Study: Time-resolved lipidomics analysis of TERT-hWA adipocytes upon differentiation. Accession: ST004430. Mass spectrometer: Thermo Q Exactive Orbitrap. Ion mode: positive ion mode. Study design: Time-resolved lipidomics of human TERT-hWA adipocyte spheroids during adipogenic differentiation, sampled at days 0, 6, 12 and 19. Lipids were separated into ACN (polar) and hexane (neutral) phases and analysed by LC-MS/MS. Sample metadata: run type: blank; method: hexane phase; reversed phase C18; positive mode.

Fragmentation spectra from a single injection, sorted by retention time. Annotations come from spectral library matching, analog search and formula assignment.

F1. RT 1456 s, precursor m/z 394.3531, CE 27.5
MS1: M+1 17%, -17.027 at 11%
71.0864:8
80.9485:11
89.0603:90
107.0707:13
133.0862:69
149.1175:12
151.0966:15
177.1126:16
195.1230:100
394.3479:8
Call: C21H48NO5+; most likely C21H44O5 as [M+NH4]+. No structure assigned. Likely class: Organooxygen compounds.
Peak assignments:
- m/z 71.0864 C5H11+
- m/z 107.0707 C4H11O3+
- m/z 149.1175 C7H17O3+
- m/z 151.0966 C6H15O4+
- m/z 195.1230 C8H19O5+
Possible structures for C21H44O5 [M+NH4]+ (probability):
- 2-[2-[2-(2-tridecoxyethoxy)ethoxy]ethoxy]ethanol, CCCCCCCCCCCCCOCCOCCOCCOCCO (0.13)
- 2-[2-[2-(2-tridecan-7-yloxyethoxy)ethoxy]ethoxy]ethanol, CCCCCCC(CCCCCC)OCCOCCOCCOCCO (0.06)
- CCCCCCCCCCCC(C)OCCOCCOCCOCCO (in silico) (0.04)
- none of these (0.77)

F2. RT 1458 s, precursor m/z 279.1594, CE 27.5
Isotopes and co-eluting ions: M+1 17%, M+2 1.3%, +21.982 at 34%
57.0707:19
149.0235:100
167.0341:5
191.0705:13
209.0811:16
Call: C16H23O4+; most likely C16H22O4 as [M+H]+. No structure assigned. Likely class: Benzene and substituted derivatives.
Peak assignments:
- m/z 57.0707 C4H9+
- m/z 149.0235 C8H5O3+
- m/z 167.0341 C8H7O4+
- m/z 191.0705 C11H11O3+
- m/z 209.0811 C11H13O4+
Possible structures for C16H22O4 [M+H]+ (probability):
- 2-O-pentan-2-yl 1-O-propyl benzene-1,2-dicarboxylate, CCCOC(=O)c1ccccc1C(=O)OC(C)CCC (0.06)
- Dibutyl phthalate, CCCCOC(=O)c1ccccc1C(=O)OCCCC (0.04)
- Diisobutyl phthalate, CC(C)COC(=O)c1ccccc1C(=O)OCC(C)C (0.03)
- none of these (0.87)

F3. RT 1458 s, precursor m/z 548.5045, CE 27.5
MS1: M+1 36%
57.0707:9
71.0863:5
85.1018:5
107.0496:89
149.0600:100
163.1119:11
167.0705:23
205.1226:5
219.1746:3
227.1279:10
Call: Ion formula C35H66NO3+; adduct and structure open. Likely class: Fatty Acyls.
Peak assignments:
- m/z 57.0707 C4H9+
- m/z 71.0863 C5H11+
- m/z 85.1018 C6H13+
- m/z 107.0496 C7H7O+
- m/z 149.0600 C9H9O2+
- m/z 163.1119 C11H15O+
- m/z 167.0705 C9H11O3+
- m/z 205.1226 C13H17O2+

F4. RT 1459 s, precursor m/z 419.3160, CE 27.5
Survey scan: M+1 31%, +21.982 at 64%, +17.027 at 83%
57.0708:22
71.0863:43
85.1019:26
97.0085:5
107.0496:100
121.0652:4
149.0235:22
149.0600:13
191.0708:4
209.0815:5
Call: C26H43O4+; most likely C26H42O4 as [M+H]+. No structure assigned.
Peak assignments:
- m/z 57.0708 C4H9+
- m/z 71.0863 C5H11+
- m/z 85.1019 C6H13+
- m/z 107.0496 C7H7O+
- m/z 121.0652 C8H9O+
- m/z 149.0235 C8H5O3+
- m/z 149.0600 C9H9O2+
- m/z 191.0708 C11H11O3+
- m/z 209.0815 C11H13O4+

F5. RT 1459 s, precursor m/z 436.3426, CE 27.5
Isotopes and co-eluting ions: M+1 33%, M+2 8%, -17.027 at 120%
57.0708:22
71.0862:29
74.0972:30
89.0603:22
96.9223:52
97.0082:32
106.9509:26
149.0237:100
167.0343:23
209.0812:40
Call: Ion formula C26H46NO4+; adduct and structure open. Likely class: Benzene and substituted derivatives.
Peak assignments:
- m/z 57.0708 C4H9+
- m/z 71.0862 C5H11+
- m/z 149.0237 C8H5O3+
- m/z 167.0343 C8H7O4+
- m/z 209.0812 C11H13O4+

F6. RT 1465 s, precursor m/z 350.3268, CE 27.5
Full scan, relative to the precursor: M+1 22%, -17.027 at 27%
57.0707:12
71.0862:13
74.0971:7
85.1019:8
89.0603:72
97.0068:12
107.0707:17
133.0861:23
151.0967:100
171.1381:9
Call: C19H44NO4+; most likely C19H40O4 as [M+NH4]+. No structure assigned. Likely class: Organooxygen compounds.
Peak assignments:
- m/z 57.0707 C4H9+
- m/z 71.0862 C5H11+
- m/z 85.1019 C6H13+
- m/z 107.0707 C4H11O3+
- m/z 151.0967 C6H15O4+
- m/z 171.1381 C10H19O2+
Possible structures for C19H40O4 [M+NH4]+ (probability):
- 2-[2-(2-tridecoxyethoxy)ethoxy]ethanol, CCCCCCCCCCCCCOCCOCCOCCO (0.50)
- 2-[2-(2-tridecan-2-yloxyethoxy)ethoxy]ethanol, CCCCCCCCCCCC(C)OCCOCCOCCO (0.07)
- 2-[2-[2-(11-methyldodecoxy)ethoxy]ethoxy]ethanol, CC(C)CCCCCCCCCCOCCOCCOCCO (0.03)
- none of these (0.40)

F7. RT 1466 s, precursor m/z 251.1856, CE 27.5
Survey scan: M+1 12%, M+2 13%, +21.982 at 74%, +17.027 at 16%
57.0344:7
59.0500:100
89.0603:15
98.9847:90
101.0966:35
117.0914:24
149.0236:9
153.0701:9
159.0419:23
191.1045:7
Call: C12H27O5+; most likely C12H26O5 as [M+H]+. No structure assigned. Likely class: Organooxygen compounds.
Peak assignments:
- m/z 57.0344 C3H5O+
- m/z 59.0500 C3H7O+
- m/z 89.0603 C4H9O2+
- m/z 101.0966 C6H13O+
- m/z 117.0914 C6H13O2+
Possible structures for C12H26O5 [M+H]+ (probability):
- Tetrapropylene glycol, CC(O)COC(C)COC(C)COC(C)CO (0.31)
- 1-[2-[2-(2-hydroxypropoxy)propoxy]propoxy]propan-2-ol, CC(O)COCC(C)OCC(C)OCC(C)O (0.06)
- 3-[3-[3-(3-hydroxypropoxy)propoxy]propoxy]propan-1-ol, OCCCOCCCOCCCOCCCO (0.05)
- CC(O)COC(C)COCC(C)OCC(C)O (0.03)
- none of these (0.55)

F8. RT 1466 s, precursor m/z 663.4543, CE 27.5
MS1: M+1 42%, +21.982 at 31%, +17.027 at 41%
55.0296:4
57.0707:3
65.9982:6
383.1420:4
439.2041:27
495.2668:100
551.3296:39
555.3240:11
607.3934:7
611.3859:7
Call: Putatively Tris(2,4-di-tert-butylphenyl)phosphate (C42H63O4P, [M+H]+): CC(C)(C)c1ccc(OP(=O)(Oc2ccc(C(C)(C)C)cc2C(C)(C)C)Oc2ccc(C(C)(C)C)cc2C(C)(C)C)c(C(C)(C)C)c1. Class: Organic acids and derivatives / Organic phosphoric acids and derivatives.
Peak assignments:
- m/z 383.1420 C22H24O4P+
- m/z 439.2041 C26H32O4P+
- m/z 495.2668 C30H40O4P+
- m/z 551.3296 C34H48O4P+
- m/z 607.3934 C38H56O4P+
